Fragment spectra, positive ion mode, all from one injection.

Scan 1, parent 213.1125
93.070,185 (C7H9+)
97.065,30
107.086,491 (C8H11+)
108.089,42
109.065,1000 (C7H9O+)
110.068,82
111.081,25
125.096,43 (C8H13O+ (loss of C3H4O3))
135.081,156 (C9H11O+ (loss of C2H6O3))
137.060,102 (C8H9O2+ (loss of C3H8O2))
149.096,136 (C10H13O+ (loss of CH2O2 + H2O))
153.091,296 (C9H13O2+ (loss of C2H4O2))
154.094,31
167.107,40
177.091,208 (C11H13O2+ (loss of 2 H2O))
178.095,28
195.102,64 (C11H15O3+ (loss of H2O))
213.112,35 (precursor)
Result: Composition C11H17O4+; not identified further. It comes off at 2.3 min.

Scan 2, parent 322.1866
84.081,266
85.029,231 (C4H5O2+)
86.097,209
97.065,1000 (C6H9O+)
99.044,637 (C5H7O2+)
101.060,400 (C5H9O2+)
109.065,358 (C7H9O+)
111.081,254 (C7H11O+)
113.060,321 (C6H9O2+)
115.076,490 (C6H11O2+)
123.081,838
127.076,238 (C7H11O2+)
137.060,221 (C8H9O2+)
139.076,220 (C8H11O2+)
141.055,246 (C7H9O3+)
141.091,250 (C8H13O2+)
169.087,255 (C9H13O3+)
181.086,378
Result: Composition C14H28NO7+; not identified further. It comes off at 2.3 min.

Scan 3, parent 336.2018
59.050,141 (C3H7O+)
73.065,111 (C4H9O+)
81.070,156 (C6H9+)
83.049,146 (C5H7O+)
97.065,186 (C6H9O+)
101.060,1000 (C5H9O2+)
109.065,714 (C7H9O+)
111.044,299 (C6H7O2+)
115.076,108 (C6H11O2+)
123.081,368
125.060,647 (C7H9O2+)
127.076,117 (C7H11O2+)
135.044,63 (C8H7O2+)
169.086,538 (C9H13O3+)
170.089,60
205.123,96 (C13H17O2+)
233.117,74 (C14H17O3+)
251.128,138 (C14H19O4+ (loss of CH11NO3))
Result: C15H30NO7+; most likely C15H26O7 as [M+NH4]+. No structure assigned. It comes off at 2.3 min.

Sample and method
Organism: Mus musculus
MS platform: Q Exactive
Treatment: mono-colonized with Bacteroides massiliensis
Material: feces
Data set: Mono-Colonized GF Reporter Mice
Repository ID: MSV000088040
